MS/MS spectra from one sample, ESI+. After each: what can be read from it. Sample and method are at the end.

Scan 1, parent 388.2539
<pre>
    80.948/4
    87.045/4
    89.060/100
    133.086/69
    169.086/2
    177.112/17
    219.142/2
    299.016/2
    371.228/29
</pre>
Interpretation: [M+NH4]+ of C16H34O9: Octaethylene glycol, OCCOCCOCCOCCOCCOCCOCCOCCO, or an isomer much like it. RT 13.4 min.
Chance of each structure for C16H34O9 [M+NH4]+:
Octaethylene glycol, OCCOCCOCCOCCOCCOCCOCCOCCO, p=0.45
not listed, p=0.55
Peak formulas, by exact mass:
371.228 C16H35O9+
177.112 C8H17O4+
89.060 C4H9O2+
87.045 C4H7O2+

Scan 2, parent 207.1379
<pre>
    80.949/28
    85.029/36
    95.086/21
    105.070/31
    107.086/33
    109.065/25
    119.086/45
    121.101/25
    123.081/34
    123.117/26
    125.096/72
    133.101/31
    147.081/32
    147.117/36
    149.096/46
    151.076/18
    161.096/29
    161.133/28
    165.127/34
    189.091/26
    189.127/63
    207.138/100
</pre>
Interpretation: Composition C13H19O2+; not identified further. RT 13.4 min.
Peak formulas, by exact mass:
207.138 C13H19O2+ precursor
189.127 C13H17O+
165.127 C11H17O+
161.133 C12H17+
161.096 C11H13O+
151.076 C9H11O2+
147.117 C11H15+
147.081 C10H11O+
125.096 C8H13O+
123.117 C9H15+
119.086 C9H11+
109.065 C7H9O+
107.086 C8H11+
105.070 C8H9+
95.086 C7H11+
85.029 C4H5O2+

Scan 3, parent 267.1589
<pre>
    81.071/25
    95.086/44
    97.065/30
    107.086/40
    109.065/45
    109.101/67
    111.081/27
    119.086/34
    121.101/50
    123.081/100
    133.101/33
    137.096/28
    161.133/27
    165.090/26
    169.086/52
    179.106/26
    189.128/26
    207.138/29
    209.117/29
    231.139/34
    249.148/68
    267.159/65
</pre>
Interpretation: Composition C15H23O4+; not identified further. RT 13.4 min.
Peak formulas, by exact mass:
267.159 C15H23O4+ precursor
249.148 C15H21O3+
231.139 C15H19O2+
209.117 C12H17O3+
207.138 C13H19O2+
189.128 C13H17O+
169.086 C9H13O3+
161.133 C12H17+
119.086 C9H11+
111.081 C7H11O+
109.101 C8H13+
109.065 C7H9O+
107.086 C8H11+
97.065 C6H9O+
95.086 C7H11+
81.071 C6H9+

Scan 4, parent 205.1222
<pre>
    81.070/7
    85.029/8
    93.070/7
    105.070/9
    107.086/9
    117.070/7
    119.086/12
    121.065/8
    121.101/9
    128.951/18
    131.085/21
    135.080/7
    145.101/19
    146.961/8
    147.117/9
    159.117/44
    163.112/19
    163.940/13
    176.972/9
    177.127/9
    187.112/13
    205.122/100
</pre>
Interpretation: Composition C13H17O2+; not identified further. RT 13.4 min.
Peak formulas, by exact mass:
205.122 C13H17O2+ precursor
187.112 C13H15O+
177.127 C12H17O+
163.112 C11H15O+
159.117 C12H15+
147.117 C11H15+
145.101 C11H13+
131.085 C10H11+
121.065 C8H9O+
119.086 C9H11+
117.070 C9H9+
107.086 C8H11+
105.070 C8H9+
93.070 C7H9+
85.029 C4H5O2+
81.070 C6H9+

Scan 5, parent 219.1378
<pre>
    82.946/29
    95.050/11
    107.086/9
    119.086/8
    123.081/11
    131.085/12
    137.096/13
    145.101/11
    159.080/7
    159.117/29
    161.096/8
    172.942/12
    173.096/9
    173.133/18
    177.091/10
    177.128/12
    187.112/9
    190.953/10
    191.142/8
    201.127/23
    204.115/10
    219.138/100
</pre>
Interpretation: Composition C14H19O2+; not identified further. RT 13.4 min.
Peak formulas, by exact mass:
219.138 C14H19O2+ precursor
204.115 C13H16O2+•
201.127 C14H17O+
187.112 C13H15O+
177.128 C12H17O+
177.091 C11H13O2+
173.133 C13H17+
173.096 C12H13O+
161.096 C11H13O+
159.117 C12H15+
159.080 C11H11O+
145.101 C11H13+
131.085 C10H11+
119.086 C9H11+
107.086 C8H11+
95.050 C6H7O+

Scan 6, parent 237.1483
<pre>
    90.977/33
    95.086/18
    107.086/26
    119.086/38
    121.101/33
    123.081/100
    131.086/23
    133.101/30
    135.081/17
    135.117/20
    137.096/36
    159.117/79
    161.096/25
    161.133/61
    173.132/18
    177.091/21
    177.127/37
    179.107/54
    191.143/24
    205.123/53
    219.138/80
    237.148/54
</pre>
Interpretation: No confident match or formula. RT 13.5 min.

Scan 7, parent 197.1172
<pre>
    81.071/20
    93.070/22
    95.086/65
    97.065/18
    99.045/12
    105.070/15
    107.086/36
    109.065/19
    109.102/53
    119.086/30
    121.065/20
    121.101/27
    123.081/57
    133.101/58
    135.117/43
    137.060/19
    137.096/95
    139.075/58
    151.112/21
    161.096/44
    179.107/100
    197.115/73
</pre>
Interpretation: C11H16O3, [M+H]+: Loliolide or an isomer (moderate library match). CC1(C)CC(O)CC2(C)OC(=O)C=C12. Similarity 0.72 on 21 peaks. RT 13.5 min.
Peak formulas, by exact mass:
179.107 C11H15O2+
161.096 C11H13O+
151.112 C10H15O+
137.060 C8H9O2+
121.065 C8H9O+
119.086 C9H11+
109.102 C8H13+
109.065 C7H9O+
107.086 C8H11+
105.070 C8H9+
99.045 C5H7O2+
95.086 C7H11+
93.070 C7H9+
81.071 C6H9+

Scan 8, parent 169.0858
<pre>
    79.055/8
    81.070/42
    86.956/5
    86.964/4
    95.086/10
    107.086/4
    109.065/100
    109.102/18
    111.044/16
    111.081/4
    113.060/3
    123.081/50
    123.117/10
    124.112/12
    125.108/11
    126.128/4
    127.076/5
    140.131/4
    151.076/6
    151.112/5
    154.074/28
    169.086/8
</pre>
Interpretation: Composition C9H13O3+; not identified further. RT 13.5 min.
Peak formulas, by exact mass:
169.086 C9H13O3+ precursor
151.076 C9H11O2+
127.076 C7H11O2+
111.081 C7H11O+
111.044 C6H7O2+
109.065 C7H9O+
95.086 C7H11+
81.070 C6H9+
79.055 C6H7+

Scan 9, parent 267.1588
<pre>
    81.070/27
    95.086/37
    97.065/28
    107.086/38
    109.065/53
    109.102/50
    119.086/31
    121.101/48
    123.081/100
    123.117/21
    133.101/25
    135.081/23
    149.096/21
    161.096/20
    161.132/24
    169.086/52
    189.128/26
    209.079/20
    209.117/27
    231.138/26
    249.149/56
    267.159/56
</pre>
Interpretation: Composition C15H23O4+; not identified further. RT 13.5 min.
Peak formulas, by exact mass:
267.159 C15H23O4+ precursor
249.149 C15H21O3+
231.138 C15H19O2+
209.117 C12H17O3+
189.128 C13H17O+
169.086 C9H13O3+
161.132 C12H17+
161.096 C11H13O+
123.117 C9H15+
119.086 C9H11+
109.102 C8H13+
109.065 C7H9O+
107.086 C8H11+
97.065 C6H9O+
95.086 C7H11+
81.070 C6H9+

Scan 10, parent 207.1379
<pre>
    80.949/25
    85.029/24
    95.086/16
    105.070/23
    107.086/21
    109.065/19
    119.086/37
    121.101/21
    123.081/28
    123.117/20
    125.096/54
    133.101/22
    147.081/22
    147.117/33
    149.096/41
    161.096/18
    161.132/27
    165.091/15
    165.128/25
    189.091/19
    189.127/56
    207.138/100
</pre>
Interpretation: Composition C13H19O2+; not identified further. RT 13.5 min.
Peak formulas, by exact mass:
207.138 C13H19O2+ precursor
189.127 C13H17O+
165.128 C11H17O+
165.091 C10H13O2+
161.132 C12H17+
161.096 C11H13O+
147.117 C11H15+
147.081 C10H11O+
125.096 C8H13O+
123.117 C9H15+
119.086 C9H11+
109.065 C7H9O+
107.086 C8H11+
105.070 C8H9+
95.086 C7H11+
85.029 C4H5O2+

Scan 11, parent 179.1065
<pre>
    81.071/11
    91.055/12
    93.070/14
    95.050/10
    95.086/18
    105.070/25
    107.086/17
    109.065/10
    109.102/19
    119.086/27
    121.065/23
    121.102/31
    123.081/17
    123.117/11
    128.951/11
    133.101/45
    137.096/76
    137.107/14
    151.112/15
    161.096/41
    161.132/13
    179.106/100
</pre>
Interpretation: Composition C11H15O2+; not identified further. May be an in-source fragment. RT 13.5 min.
Peak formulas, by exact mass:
179.106 C11H15O2+ precursor
161.096 C11H13O+
151.112 C10H15O+
123.117 C9H15+
121.065 C8H9O+
119.086 C9H11+
109.102 C8H13+
109.065 C7H9O+
107.086 C8H11+
105.070 C8H9+
95.086 C7H11+
95.050 C6H7O+
93.070 C7H9+
91.055 C7H7+
81.071 C6H9+

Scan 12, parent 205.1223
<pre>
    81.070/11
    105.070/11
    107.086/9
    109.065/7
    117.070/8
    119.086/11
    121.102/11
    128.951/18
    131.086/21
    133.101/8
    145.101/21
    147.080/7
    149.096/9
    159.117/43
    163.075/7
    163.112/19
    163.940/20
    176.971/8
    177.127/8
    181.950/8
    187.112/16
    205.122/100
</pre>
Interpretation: Composition C13H17O2+; not identified further. RT 13.5 min.
Peak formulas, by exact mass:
205.122 C13H17O2+ precursor
187.112 C13H15O+
177.127 C12H17O+
163.112 C11H15O+
163.075 C10H11O2+
159.117 C12H15+
147.080 C10H11O+
145.101 C11H13+
131.086 C10H11+
119.086 C9H11+
117.070 C9H9+
109.065 C7H9O+
107.086 C8H11+
105.070 C8H9+
81.070 C6H9+

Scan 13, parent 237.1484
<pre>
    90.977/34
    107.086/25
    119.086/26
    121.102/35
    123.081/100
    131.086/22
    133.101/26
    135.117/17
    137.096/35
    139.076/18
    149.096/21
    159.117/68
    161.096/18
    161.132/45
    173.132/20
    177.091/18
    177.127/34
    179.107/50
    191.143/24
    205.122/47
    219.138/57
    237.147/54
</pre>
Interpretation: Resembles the [M+H-H2O]+ spectrum of Walleminone (C=C1CC(O)C(O)C(C)C(=O)CC2C1CC2(C)C, m/z 235.1693); the precursor differs by +O -CH2. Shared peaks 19, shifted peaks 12. That gives C14H21O3+. The formula is firmer than the structure. RT 13.6 min.
Peak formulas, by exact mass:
237.147 C14H21O3+ precursor
219.138 C14H19O2+
191.143 C13H19O+
179.107 C11H15O2+
177.127 C12H17O+
177.091 C11H13O2+
173.132 C13H17+
161.132 C12H17+
161.096 C11H13O+
159.117 C12H15+
139.076 C8H11O2+
131.086 C10H11+
119.086 C9H11+
107.086 C8H11+

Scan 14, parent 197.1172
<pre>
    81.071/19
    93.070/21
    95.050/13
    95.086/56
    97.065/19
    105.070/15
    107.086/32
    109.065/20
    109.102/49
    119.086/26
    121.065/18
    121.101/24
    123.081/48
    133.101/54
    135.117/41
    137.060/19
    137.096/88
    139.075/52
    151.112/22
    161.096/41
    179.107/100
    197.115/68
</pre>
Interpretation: Formula C11H16O3, ion [M+H]+. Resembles Loliolide (CC1(C)CC(O)CC2(C)OC(=O)C=C12) but not peak for peak; possibly an isomer. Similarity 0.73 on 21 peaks. RT 13.6 min.
Peak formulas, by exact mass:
179.107 C11H15O2+
161.096 C11H13O+
151.112 C10H15O+
137.060 C8H9O2+
121.065 C8H9O+
119.086 C9H11+
109.102 C8H13+
109.065 C7H9O+
107.086 C8H11+
105.070 C8H9+
95.086 C7H11+
95.050 C6H7O+
93.070 C7H9+
81.071 C6H9+

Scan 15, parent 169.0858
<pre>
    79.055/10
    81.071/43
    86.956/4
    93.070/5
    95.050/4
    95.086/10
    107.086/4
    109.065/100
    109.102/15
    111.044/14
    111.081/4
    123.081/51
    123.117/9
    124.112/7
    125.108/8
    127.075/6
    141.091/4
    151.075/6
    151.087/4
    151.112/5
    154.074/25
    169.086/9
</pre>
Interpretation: Composition C9H13O3+; not identified further. RT 13.6 min.
Peak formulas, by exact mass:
169.086 C9H13O3+ precursor
151.075 C9H11O2+
141.091 C8H13O2+
127.075 C7H11O2+
111.081 C7H11O+
111.044 C6H7O2+
109.065 C7H9O+
107.086 C8H11+
95.086 C7H11+
93.070 C7H9+
81.071 C6H9+
79.055 C6H7+

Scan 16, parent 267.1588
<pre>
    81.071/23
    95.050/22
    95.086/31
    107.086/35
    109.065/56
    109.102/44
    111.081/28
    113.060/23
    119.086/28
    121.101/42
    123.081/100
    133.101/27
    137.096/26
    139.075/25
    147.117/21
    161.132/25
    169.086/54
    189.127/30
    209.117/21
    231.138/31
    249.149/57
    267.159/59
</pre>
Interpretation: Composition C15H23O4+; not identified further. RT 13.6 min.
Peak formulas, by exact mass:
267.159 C15H23O4+ precursor
249.149 C15H21O3+
231.138 C15H19O2+
209.117 C12H17O3+
169.086 C9H13O3+
161.132 C12H17+
147.117 C11H15+
139.075 C8H11O2+
119.086 C9H11+
113.060 C6H9O2+
111.081 C7H11O+
109.102 C8H13+
109.065 C7H9O+
107.086 C8H11+
95.086 C7H11+
95.050 C6H7O+
81.071 C6H9+

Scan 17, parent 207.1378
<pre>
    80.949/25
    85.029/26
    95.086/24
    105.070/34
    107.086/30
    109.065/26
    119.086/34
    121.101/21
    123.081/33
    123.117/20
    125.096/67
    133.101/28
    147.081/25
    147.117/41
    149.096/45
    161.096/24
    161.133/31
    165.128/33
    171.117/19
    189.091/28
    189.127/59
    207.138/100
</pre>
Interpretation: Composition C13H19O2+; not identified further. RT 13.6 min.
Peak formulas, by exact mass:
207.138 C13H19O2+ precursor
189.127 C13H17O+
171.117 C13H15+
165.128 C11H17O+
161.133 C12H17+
161.096 C11H13O+
147.117 C11H15+
147.081 C10H11O+
125.096 C8H13O+
123.117 C9H15+
119.086 C9H11+
109.065 C7H9O+
107.086 C8H11+
105.070 C8H9+
95.086 C7H11+
85.029 C4H5O2+

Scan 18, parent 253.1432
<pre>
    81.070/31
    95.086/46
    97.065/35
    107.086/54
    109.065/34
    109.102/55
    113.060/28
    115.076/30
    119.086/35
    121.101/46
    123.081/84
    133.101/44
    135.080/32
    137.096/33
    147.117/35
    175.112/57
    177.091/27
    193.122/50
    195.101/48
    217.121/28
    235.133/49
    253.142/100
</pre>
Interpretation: Level 3: related to the [M+H-H2O]+ ion of artemisinin, CC1CCC2C(C)C(=O)OC3OC4(C)CCC1C32OO4, with -C (-12.0000 Da). 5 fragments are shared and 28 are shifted. Ion formula C14H21O4+. The scaffold is a hypothesis. RT 13.6 min.
Peak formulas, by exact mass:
253.142 C14H21O4+ precursor
195.101 C11H15O3+
193.122 C12H17O2+
177.091 C11H13O2+
175.112 C12H15O+
147.117 C11H15+
119.086 C9H11+
113.060 C6H9O2+
109.102 C8H13+
109.065 C7H9O+
107.086 C8H11+
97.065 C6H9O+
95.086 C7H11+
81.070 C6H9+

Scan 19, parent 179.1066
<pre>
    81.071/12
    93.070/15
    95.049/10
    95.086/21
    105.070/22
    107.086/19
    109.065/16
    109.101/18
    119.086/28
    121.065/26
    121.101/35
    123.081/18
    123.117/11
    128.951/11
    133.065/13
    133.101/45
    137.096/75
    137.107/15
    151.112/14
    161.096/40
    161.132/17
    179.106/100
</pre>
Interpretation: Composition C11H15O2+; not identified further. Likely class: Organooxygen compounds. May be an in-source fragment. RT 13.6 min.
Peak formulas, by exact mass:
179.106 C11H15O2+ precursor
161.096 C11H13O+
151.112 C10H15O+
133.065 C9H9O+
123.117 C9H15+
121.065 C8H9O+
119.086 C9H11+
109.101 C8H13+
109.065 C7H9O+
107.086 C8H11+
105.070 C8H9+
95.086 C7H11+
95.049 C6H7O+
93.070 C7H9+
81.071 C6H9+

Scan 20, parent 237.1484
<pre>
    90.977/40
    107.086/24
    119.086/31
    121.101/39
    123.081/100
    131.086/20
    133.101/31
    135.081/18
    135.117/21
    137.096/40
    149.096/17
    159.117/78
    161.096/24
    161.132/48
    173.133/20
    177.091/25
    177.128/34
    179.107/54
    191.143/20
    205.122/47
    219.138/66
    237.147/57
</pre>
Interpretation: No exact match. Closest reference: Walleminone, C=C1CC(O)C(O)C(C)C(=O)CC2C1CC2(C)C ([M+H-H2O]+ 235.1693), shifted by +1.9793 (+O -CH2). (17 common, 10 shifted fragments) Ion formula C14H21O3+. Treat the relationship as a lead only. RT 13.6 min.
Peak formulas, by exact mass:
237.147 C14H21O3+ precursor
219.138 C14H19O2+
191.143 C13H19O+
179.107 C11H15O2+
177.128 C12H17O+
177.091 C11H13O2+
173.133 C13H17+
161.132 C12H17+
161.096 C11H13O+
159.117 C12H15+
131.086 C10H11+
119.086 C9H11+
107.086 C8H11+

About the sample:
Source given for the study: environmental samples
MS platform: Q Exactive
Extract: PPL solid-phase extraction
Material: seawater dissolved organic matter
Method: positive mode
Project: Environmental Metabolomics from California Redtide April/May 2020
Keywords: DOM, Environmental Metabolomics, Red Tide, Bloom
